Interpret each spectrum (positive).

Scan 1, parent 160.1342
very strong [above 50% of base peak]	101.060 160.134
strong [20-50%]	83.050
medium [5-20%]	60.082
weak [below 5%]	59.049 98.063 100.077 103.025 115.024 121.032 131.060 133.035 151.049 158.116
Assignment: The ion is C8H18NO2+. Confidence 1.00. Eluted at 0.3 min.
Annotated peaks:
- 59.049: C3H7O+ (C5H11NO lost)
- 60.082: C3H10N+ (C5H8O2 lost)
- 83.050: C5H7O+ (C3H11NO lost)
- 100.077: C5H10NO+ (C3H8O lost)
- 101.060: C5H9O2+ (C3H9N lost)
- 160.134: precursor

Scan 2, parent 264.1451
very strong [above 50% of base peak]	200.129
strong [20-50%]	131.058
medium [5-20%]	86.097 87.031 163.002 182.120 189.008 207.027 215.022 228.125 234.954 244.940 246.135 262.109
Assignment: The ion is C11H22NO6+. Confidence 0.93. Eluted at 0.4 min.
Annotated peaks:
- 86.097: C5H12N+ (C6H10O6 lost)
- 182.120: C10H16NO2+ (CH6O4 lost)
- 200.129: C10H18NO3+ (CH2O2 + H2O lost)
- 228.125: C11H18NO4+ (2 H2O lost)
- 246.135: C11H20NO5+ (H2O lost)

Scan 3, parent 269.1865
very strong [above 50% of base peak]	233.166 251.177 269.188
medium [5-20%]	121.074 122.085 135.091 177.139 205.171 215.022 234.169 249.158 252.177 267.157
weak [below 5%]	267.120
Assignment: Tentative composition C14H25N2O3+. Confidence 0.60. Eluted at 2.7 min.
Annotated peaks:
- 135.091: C8H11N2+ (C6H14O3 lost)
- 177.139: C11H17N2+ (C3H8O3 lost)
- 205.171: C13H21N2+ (CH2O2 + H2O lost)
- 233.166: C14H21N2O+ (2 H2O lost)
- 251.177: C14H23N2O2+ (H2O lost)
- 269.188: precursor

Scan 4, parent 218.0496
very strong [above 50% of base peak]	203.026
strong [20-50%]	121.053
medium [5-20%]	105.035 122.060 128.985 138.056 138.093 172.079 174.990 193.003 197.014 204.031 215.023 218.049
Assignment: Ion C8H12NO4S+, likely [M+H]+ of C8H11NO4S; structure open. Confidence 0.93. Eluted at 0.4 min.
Annotated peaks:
- 122.060: C7H8NO+ (CH4O3S lost)
- 138.056: C7H8NO2+ (CH4O2S lost)
- 138.093: C8H12NO+ (SO3 lost)
- 218.049: precursor
Candidates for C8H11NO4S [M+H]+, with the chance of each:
- 4-amino-5-methoxy-2-methylbenzenesulfonic acid, COc1cc(S(=O)(=O)O)c(C)cc1N 0.28
- 4-methoxy-3-(methylamino)benzenesulfonic acid, CNc1cc(S(=O)(=O)O)ccc1OC 0.08
- none of these 0.64

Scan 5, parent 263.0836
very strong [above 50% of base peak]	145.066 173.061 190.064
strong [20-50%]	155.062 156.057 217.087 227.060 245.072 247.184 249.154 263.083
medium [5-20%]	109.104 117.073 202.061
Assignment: The ion is best explained as C14H16O3P+. Eluted at 3.5 min.

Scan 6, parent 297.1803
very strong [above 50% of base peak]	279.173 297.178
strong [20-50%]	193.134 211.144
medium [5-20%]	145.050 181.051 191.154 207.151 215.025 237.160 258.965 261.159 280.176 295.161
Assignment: Ion C15H25N2O4+, likely [M+H]+ of C15H24N2O4; structure open. Confidence 0.70. Eluted at 2.9 min.
Annotated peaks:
- 145.050: C6H9O4+ (C9H16N2 lost)
- 181.051: C9H9O4+ (C6H16N2 lost)
- 191.154: C12H19N2+ (C3H6O4 lost)
- 193.134: C11H17N2O+ (C4H8O3 lost)
- 207.151: C12H19N2O+ (C3H6O3 lost)
- 211.144: C11H19N2O2+ (C4H6O2 lost)
- 237.160: C13H21N2O2+ (C2H4O2 lost)
- 261.159: C15H21N2O2+ (2 H2O lost)
- 279.173: C15H23N2O3+ (H2O lost)
- 297.178: precursor
Candidates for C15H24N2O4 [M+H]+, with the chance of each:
- CC1CCC2C(C)C(=O)N(N)C3OC4(C)CCC1C23OO4 0.38
- O=C1C(O)CCC2C3CC(O)CN4CCCC(O)(CN12)C34 0.04
- none of these 0.58

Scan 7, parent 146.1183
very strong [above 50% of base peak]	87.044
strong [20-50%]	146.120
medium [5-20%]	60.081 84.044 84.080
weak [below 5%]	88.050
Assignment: The ion is C7H16NO2+. Likely class: Organonitrogen compounds. Confidence 1.00. Eluted at 0.3 min.
Annotated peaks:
- 60.081: C3H10N+ (C4H6O2 lost)
- 84.044: C4H6NO+ (C3H10O lost)
- 84.080: C5H10N+ (C2H6O2 lost)
- 87.044: C4H7O2+ (C3H9N lost)

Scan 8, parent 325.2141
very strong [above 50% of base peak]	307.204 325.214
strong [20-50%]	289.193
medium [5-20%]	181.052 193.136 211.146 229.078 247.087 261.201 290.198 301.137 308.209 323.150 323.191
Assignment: Ion C17H29N2O4+, likely [M+H]+ of C17H28N2O4; structure open. Confidence 0.91. Eluted at 3.4 min.
Annotated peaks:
- 181.052: C9H9O4+ (C8H20N2 lost)
- 193.136: C11H17N2O+ (C6H12O3 lost)
- 211.146: C11H19N2O2+ (C6H10O2 lost)
- 289.193: C17H25N2O2+ (2 H2O lost)
- 307.204: C17H27N2O3+ (H2O lost)
- 325.214: precursor

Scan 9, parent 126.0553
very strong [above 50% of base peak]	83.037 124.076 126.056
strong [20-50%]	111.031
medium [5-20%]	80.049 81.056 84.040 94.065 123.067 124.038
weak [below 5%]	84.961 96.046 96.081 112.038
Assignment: Ion C6H8NO2+, likely [M+H]+ of C6H7NO2; structure open. Confidence 0.97. Eluted at 0.4 min.
Annotated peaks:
- 80.049: C5H6N+ (CH2O2 lost)
- 96.046: C5H6NO+ (CH2O lost)
- 126.056: precursor

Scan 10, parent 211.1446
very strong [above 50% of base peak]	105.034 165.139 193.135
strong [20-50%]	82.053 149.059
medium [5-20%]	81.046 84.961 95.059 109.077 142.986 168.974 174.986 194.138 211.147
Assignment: Ion C11H19N2O2+, likely [M+H]+ of C11H18N2O2; structure open. Confidence 0.98. Eluted at 2.0 min.
Annotated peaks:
- 81.046: C4H5N2+ (C7H14O2 lost)
- 95.059: C5H7N2+ (C6H12O2 lost)
- 105.034: C7H5O+ (C4H14N2O lost)
- 109.077: C6H9N2+ (C5H10O2 lost)
- 165.139: C10H17N2+ (CH2O2 lost)
- 193.135: C11H17N2O+ (H2O lost)
Candidates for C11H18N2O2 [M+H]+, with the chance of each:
- 8-(1H-imidazol-2-yl)octanoic acid, O=C(O)CCCCCCCc1ncc[nH]1 0.14
- 8-(1H-imidazol-5-yl)octanoic acid, O=C(O)CCCCCCCc1cnc[nH]1 0.07
- 7-(1-methylimidazol-2-yl)heptanoic acid, Cn1ccnc1CCCCCCC(=O)O 0.04
- none of these 0.75

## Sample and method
Organism or sample type: Homo sapiens
Instrument: impact
Method: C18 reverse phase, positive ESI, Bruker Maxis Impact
Clinical group: type 1 diabetes
Extract: methanol-water (1:1)
Material: feces
Title: SEED Grants - - Fecal
Keywords: GNPS, SEED Grants, Metabolomics, Fecal
